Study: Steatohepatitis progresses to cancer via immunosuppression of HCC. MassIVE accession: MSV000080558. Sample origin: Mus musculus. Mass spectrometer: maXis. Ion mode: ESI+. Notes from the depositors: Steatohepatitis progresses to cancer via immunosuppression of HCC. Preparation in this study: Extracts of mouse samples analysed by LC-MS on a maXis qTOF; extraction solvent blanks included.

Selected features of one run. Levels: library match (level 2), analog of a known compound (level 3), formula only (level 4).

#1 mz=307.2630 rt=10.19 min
strong (>30%): 81.0703 [C6H9+] 95.0849 [C7H11+] 307.2639 [C20H35O2+ (precursor)]
medium (5-30%): 82.0701 83.0845 [C6H11+] 96.0874 97.1011 [C7H13+] 123.1176 [C9H15+] 137.1358 147.1178 151.1515 159.1173 [C12H15+] 169.1486 171.1388 177.1289 203.1774 208.1829 237.1833 245.2167 251.2335 271.2430 289.2712
Annotation: Ion formula C20H35O2+; adduct and structure open.

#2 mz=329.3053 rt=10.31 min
strong (>30%): 265.2518 [C18H33O+ loss of C2H8O2] 311.2945 [C20H39O2+ loss of H2O]
medium (5-30%): 83.0840 121.1000 135.1153 149.1326 [C11H17+] 247.2430 266.2550 312.2983
weak (<5%): 81.0686 95.0854 97.1005 109.1007 [C8H13+] 111.1170 [C8H15+] 123.1151 125.0950 125.1341 191.1790 213.1888 227.1987 248.2443 255.2348
Annotation: C20H41O3+; most likely C20H40O3 as [M+H]+. No structure assigned. Likely class: Fatty Acyls.
Ranked candidates for C20H40O3 [M+H]+: 0.09 ethyl 12-hydroxyoctadecanoate, CCCCCCC(O)CCCCCCCCCCC(=O)OCC; 0.07 ethyl 10-hydroxyoctadecanoate, CCCCCCCCC(O)CCCCCCCCC(=O)OCC; 0.06 ethyl 9-hydroxyoctadecanoate, CCCCCCCCCC(O)CCCCCCCC(=O)OCC; 0.78 none of these

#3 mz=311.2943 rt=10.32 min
strong (>30%): 247.2414 [C18H31+ loss of C2H8O2] 265.2523 [C18H33O+ loss of C2H6O] 311.2939 [C20H39O2+ (precursor)]
medium (5-30%): 81.0689 [C6H9+] 83.0848 [C6H11+] 95.0851 [C7H11+] 97.1011 [C7H13+] 109.1007 [C8H13+] 111.1167 [C8H15+] 121.1012 [C9H13+] 123.1169 [C9H15+] 135.1171 [C10H15+] 149.1320 [C11H17+] 163.1472 [C12H19+] 248.2451 266.2558
weak (<5%): 107.0842 111.0797 [C7H11O+] 125.0955 [C8H13O+] 125.1311 139.1116 [C9H15O+] 177.1632
Annotation: C20H39O2+; most likely C20H38O2 as [M+H]+. No structure assigned.

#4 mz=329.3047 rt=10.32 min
strong (>30%): 265.2527 [C18H33O+ loss of C2H8O2] 311.2943 [C20H39O2+ loss of H2O]
medium (5-30%): 81.0690 [C6H9+] 83.0847 [C6H11+] 95.0852 [C7H11+] 97.1009 [C7H13+] 111.1171 [C8H15+] 121.1011 [C9H13+] 135.1173 [C10H15+] 149.1324 [C11H17+] 163.1478 [C12H19+] 247.2419 [C18H31+ loss of C2H10O3] 248.2460 266.2563 312.2975
weak (<5%): 85.1012 [C6H13+] 93.0698 97.0654 [C6H9O+] 109.1004 [C8H13+] 123.1147 139.1094 167.1456
Annotation: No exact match. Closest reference: Methyl 12-hydroxyoctadecanoate, CCCCCCC(O)CCCCCCCCCCC(=O)OC ([M+H]+ 315.2894), shifted by +14.0157 (+CH2). Ion C20H41O3+, neutral C20H40O3. Probably one more CH2 (methylated form or homolog); the site is not known. The link is tentative.

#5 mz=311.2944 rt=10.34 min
strong (>30%): 247.2419 [C18H31+ loss of C2H8O2] 265.2526 [C18H33O+ loss of C2H6O] 311.2942 [C20H39O2+ (precursor)]
medium (5-30%): 81.0698 [C6H9+] 83.0848 [C6H11+] 95.0847 [C7H11+] 97.1009 [C7H13+] 109.1007 [C8H13+] 111.1165 [C8H15+] 121.1011 [C9H13+] 135.1166 [C10H15+] 149.1326 [C11H17+] 163.1472 [C12H19+] 248.2448 266.2553
weak (<5%): 85.1007 [C6H13+] 97.0641 [C6H9O+] 111.0795 [C7H11O+] 123.1164 [C9H15+] 125.0957 [C8H13O+] 125.1329 [C9H17+] 177.1654
Annotation: C20H39O2+; most likely C20H38O2 as [M+H]+. No structure assigned.

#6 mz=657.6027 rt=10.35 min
strong (>30%): 311.2939 [C20H39O2+]
medium (5-30%): 247.2418 [C18H31+] 265.2515 [C18H33O+] 312.2973
weak (<5%): 135.1167 248.2449 266.2560 329.3038
Annotation: Ion formula C40H81O6+; adduct and structure open.

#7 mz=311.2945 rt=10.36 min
strong (>30%): 247.2421 [C18H31+ loss of C2H8O2] 265.2524 [C18H33O+ loss of C2H6O] 311.2942 [C20H39O2+ (precursor)]
medium (5-30%): 81.0689 [C6H9+] 83.0848 [C6H11+] 95.0844 97.1008 [C7H13+] 109.1005 [C8H13+] 111.1169 [C8H15+] 121.1010 [C9H13+] 135.1168 [C10H15+] 149.1322 [C11H17+] 163.1478 [C12H19+] 248.2453 266.2549
weak (<5%): 97.0643 [C6H9O+] 107.0853 [C8H11+] 123.1158 [C9H15+] 125.0963 [C8H13O+] 139.1116 [C9H15O+] 157.1228 [C9H17O2+] 191.1799
Annotation: C20H39O2+; most likely C20H38O2 as [M+H]+. No structure assigned.

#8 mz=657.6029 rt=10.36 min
strong (>30%): 311.2943 [C20H39O2+]
medium (5-30%): 247.2429 265.2520 [C18H33O+] 312.2981
weak (<5%): 121.1035 135.1162 149.1308 266.2587 313.3002 329.3013
Annotation: Ion formula C40H81O6+; adduct and structure open.

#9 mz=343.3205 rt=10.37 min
strong (>30%): 75.0434 [C3H7O2+] 83.0849 [C6H11+] 93.0528 97.1009 [C7H13+] 111.1161 [C8H15+] 297.2178 327.2863 341.3050 343.3189 [C21H43O3+ (precursor)]
medium (5-30%): 99.1159 [C7H15+] 109.1012 [C8H13+] 113.1330 [C8H17+] 125.1294 137.1326 [C10H17+] 139.1474 [C10H19+] 153.1638 [C11H21+] 194.1135 245.2251 249.2581 [C18H33+ loss of C3H10O3] 267.2622 271.2578 311.2901
Annotation: Ion formula C21H43O3+; adduct and structure open.

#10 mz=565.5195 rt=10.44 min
strong (>30%): 265.2529 [C18H33O+] 283.2629 [C18H35O2+]
medium (5-30%): 83.0838 97.1000 129.0904 [C7H13O2+] 135.1177 139.1108 [C9H15O+] 157.1202 163.1492 247.2412 [C18H31+] 266.2574 284.2670 529.4999 530.4984 547.5073 [C36H67O3+ loss of H2O]
weak (<5%): 95.0840 125.0958 [C8H13O+] 125.1323 [C9H17+] 149.1328 [C11H17+] 153.1261 171.1336 195.1713
Annotation: Ion formula C36H69O4+; adduct and structure open.

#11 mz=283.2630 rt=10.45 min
strong (>30%): 247.2412 [C18H31+ loss of 2 H2O] 265.2521 [C18H33O+ loss of H2O] 283.2657 [C18H35O2+ (precursor)]
medium (5-30%): 83.0853 [C6H11+] 85.1002 [C6H13+] 95.0850 [C7H11+] 97.1017 [C7H13+] 109.0993 111.0799 [C7H11O+] 111.1155 135.1167 [C10H15+] 139.1121 [C9H15O+] 149.1316 [C11H17+] 153.1267 [C10H17O+] 163.1494 167.1439 [C11H19O+] 177.1665 181.1567 185.1542 [C11H21O2+ loss of C7H14] 191.1792 195.1752 266.2538
Annotation: Ion formula C18H35O2+; adduct and structure open.

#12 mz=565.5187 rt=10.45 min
strong (>30%): 265.2528 [C18H33O+] 283.2640 [C18H35O2+]
medium (5-30%): 85.1017 [C6H13+] 109.0998 121.1013 [C9H13+] 125.0970 135.1163 [C10H15+] 139.1116 [C9H15O+] 149.1322 [C11H17+] 167.1394 177.1616 185.1519 227.1981 247.2412 [C18H31+] 266.2528 284.2647 529.4918 547.5090 [C36H67O3+ loss of H2O] 548.5056
weak (<5%): 181.1628 195.1760 213.1856 [C13H25O2+]
Annotation: Ion formula C36H69O4+; adduct and structure open.

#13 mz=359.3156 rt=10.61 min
strong (>30%): 267.2686 [C18H35O+ loss of C3H8O3] 341.3044 [C21H41O3+ loss of H2O]
medium (5-30%): 81.0693 [C6H9+] 83.0849 [C6H11+] 85.0999 95.0854 [C7H11+] 97.1009 [C7H13+] 109.0998 111.1170 [C8H15+] 123.1153 249.2566 [C18H33+] 268.2728 285.2773 342.3059
weak (<5%): 75.0441 [C3H7O2+] 99.1159 [C7H15+] 137.1323 [C10H17+] 165.1630 [C12H21+] 250.2701 265.2500 303.2902 359.3202
Annotation: Level 3: C21H42O4 | [M+H]+ | MG 18:0 or isomer.

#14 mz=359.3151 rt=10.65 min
strong (>30%): 267.2681 [C18H35O+ loss of C3H8O3] 341.3038 [C21H41O3+ loss of H2O]
medium (5-30%): 81.0703 [C6H9+] 83.0853 [C6H11+] 85.1008 [C6H13+] 95.0848 [C7H11+] 97.1006 [C7H13+] 109.1007 [C8H13+] 123.1164 [C9H15+] 249.2576 [C18H33+] 268.2710 285.2796 [C18H37O2+ loss of C3H6O2] 342.3088 359.3133 [C21H43O4+ (precursor)]
weak (<5%): 75.0429 99.1160 111.1145 113.1325 125.1318 151.1460 339.2900 343.3119
Annotation: Ion formula C21H43O4+; adduct and structure open.

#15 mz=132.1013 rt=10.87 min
strong (>30%): 86.0957 [C5H12N+ loss of CH2O2] 132.1006 [C6H14NO2+ (precursor)]
medium (5-30%): 87.0426 87.0944
weak (<5%): 89.0347
Annotation: C6H14NO2+; most likely C6H13NO2 as [M+H]+. No structure assigned.
Ranked candidates for C6H13NO2 [M+H]+: 0.07 2-(propylamino)propanoic acid, CCCNC(C)C(=O)O; 0.07 Leucine, CC(C)CC(N)C(=O)O; 0.86 none of these

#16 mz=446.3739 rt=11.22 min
strong (>30%): 165.0910 [C10H13O2+] 427.3554 [C27H45N3O+•] 428.3644 [C27H46N3O+ loss of H2O]
medium (5-30%): 136.0872 [C7H10N3+] 164.0841 166.0956 177.0912 [C11H13O2+] 203.1067 [C13H15O2+] 205.1222 [C13H17O2+] 429.3669 446.3734 [C27H48N3O2+ (precursor)]
weak (<5%): 137.0965 139.0760 149.0965 [C10H13O+] 159.1184 163.1071 175.1120 183.0419 219.1393 231.1393 427.2813 430.3686
Annotation: Formula only (level 4): C27H47N3O2, [M+H]+.

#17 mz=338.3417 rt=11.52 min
strong (>30%): 338.3412 [C22H44NO+ (precursor)]
medium (5-30%): 321.3138 [C22H41O+ loss of NH3]
weak (<5%): 81.0691 [C6H9+] 83.0850 [C6H11+] 95.0851 [C7H11+] 97.0647 [C6H9O+] 97.1005 [C7H13+] 100.0757 [C5H10NO+] 109.1012 [C8H13+] 111.0799 [C7H11O+] 111.1171 [C8H15+] 114.0909 [C6H12NO+] 125.1333 [C9H17+] 128.1065 [C7H14NO+] 135.1165 [C10H15+] 142.1228 [C8H16NO+] 149.1325 [C11H17+] 156.1375 [C9H18NO+] 170.1516 240.2337 303.3035 [C22H39+ loss of H2O + NH3] 322.3172
Annotation: Lipid FA 22:1 amide (C22H43NO, [M+H]+), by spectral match.

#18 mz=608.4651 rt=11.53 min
strong (>30%): 184.0746 [C12H10NO+] 608.4648 [C32H67NO7P+ (precursor)]
medium (5-30%): 81.0688 [C6H9+] 83.0853 [C6H11+] 86.0885 104.1063 [C5H14NO+] 135.1167 [C10H15+] 165.0915 [C10H13O2+] 177.1632 [C13H21+] 186.0735 257.2001 264.2755 318.2054 [C19H28NO3+] 430.3848 431.3817 512.4108 587.4969 587.5498 590.4567 605.4309 605.4896 606.4443
Annotation: Lipid: LPC 24:0 (C32H66NO7P, [M+H]+).

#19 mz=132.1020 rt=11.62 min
strong (>30%): 86.0957 [C5H12N+ loss of CH2O2] 132.1006 [C6H14NO2+ (precursor)]
medium (5-30%): 111.0180
weak (<5%): 96.9602 100.0111 122.9518
Annotation: C6H14NO2+; most likely C6H13NO2 as [M+H]+. No structure assigned.
Ranked candidates for C6H13NO2 [M+H]+: 0.30 Isoleucine, CCC(C)C(N)C(=O)O; 0.05 Leucine, CC(C)CC(N)C(=O)O; 0.65 none of these

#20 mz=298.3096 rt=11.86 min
strong (>30%): 298.3088 [C19H40NO+ (precursor)]
medium (5-30%): 95.0846 [C7H11+] 211.2051 [C14H27O+ loss of C5H13N] 238.0931 296.2959
weak (<5%): 215.0868 251.2390 258.3184
Annotation: Ion formula C19H40NO+; adduct and structure open.

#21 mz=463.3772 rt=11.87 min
strong (>30%): 463.3780 [C29H51O4+ (precursor)]
medium (5-30%): 127.0746 [C7H11O2+] 139.0764 319.2989 [C22H39O+] 445.3670 [C29H49O3+ loss of H2O] 446.3655
weak (<5%): 81.0695 [C6H9+] 83.0852 [C6H11+] 85.1013 [C6H13+] 107.0851 [C8H11+] 123.0824 125.0565 131.0833 137.0945 147.0647 [C6H11O4+] 163.1123 [C11H15O+] 165.0899 [C10H13O2+] 167.0698 [C9H11O3+] 177.0879 347.3286 399.3531 417.3704
Annotation: Ion formula C29H51O4+; adduct and structure open.
Ranked candidates for C29H50O4 [M+H]+: 0.15 Alpha-Tocospiro A, CC(=O)C1(O)C(C)=C(C)C(=O)C12CCC(C)(CCCC(C)CCCC(C)CCCC(C)C)O2; 0.06 CC(=O)C12OC(C)(CCCC(C)CCCC(C)CCCC(C)C)CCC1(O)C(=O)C(C)=C2C; 0.04 CC1=C2CCC(C)(CCCC(C)CCCC(C)CCCC(C)C)OC23OC3(C)C(C)(O)C1=O; 0.75 none of these

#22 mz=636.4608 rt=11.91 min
strong (>30%): 495.4397 [C31H59O4+]
medium (5-30%): 183.1744 [C12H23O+] 279.2340 282.2747 496.4478 616.5009 618.5344 633.4935 636.4639 [C33H67NO8P+ (precursor)]
weak (<5%): 137.1005 142.9503 174.1427 239.2377 [C16H31O+] 240.2398 277.2278 337.2749 361.2700 454.2778 495.3386 497.4476 571.4880 633.5593
Annotation: phosphatidylethanolamine; PE 28:0; C33H66NO8P; [M+H]+.

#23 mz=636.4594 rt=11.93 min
strong (>30%): 495.4398 [C31H59O4+]
medium (5-30%): 495.3817 [C26H56O6P+] 496.4431 633.4344 633.4934 636.4545 [C33H67NO8P+ (precursor)]
weak (<5%): 183.1095 185.1638 219.2106 226.2188 239.2384 279.2374 282.2832 295.2297 299.2836 331.2716 437.3325 495.4966 617.4820 633.3927 634.4208 634.4865
Annotation: Fragments are those of a phosphatidylethanolamine. Mass fits PE 28:0, C33H66NO8P, as [M+H]+.

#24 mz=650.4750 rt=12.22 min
strong (>30%): 509.4557 [C32H61O4+] 510.4580
medium (5-30%): 111.1154 131.0853 [C10H11+] 149.0924 210.0774 254.2514 262.2494 268.2614 280.2621 [C18H34NO+] 305.2540 307.2640 [C20H35O2+] 613.5064 631.5134 636.5997 647.4825 648.4460 648.5105 648.5425 650.4784 [C34H69NO8P+ (precursor)]
weak (<5%): 511.4768 618.5887
Annotation: [M+H]+ of PE 29:0, C34H68NO8P (rule-based lipid annotation).

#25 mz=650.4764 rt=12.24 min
strong (>30%): 509.4575 [C32H61O4+] 510.4589 650.4719 [C34H69NO8P+ (precursor)]
medium (5-30%): 95.0878 121.0996 137.1414 268.2643 [C17H34NO+] 299.2805 356.2691 511.4555 636.6022 647.4633
weak (<5%): 111.1175 [C8H15+] 231.2060 254.2347 262.2524 [C18H32N+] 274.2245 486.8893 602.4053 630.5110 632.4922 635.5280
Annotation: Fragments are those of a phosphatidylethanolamine. Mass fits PE 29:0, C34H68NO8P, as [M+H]+.
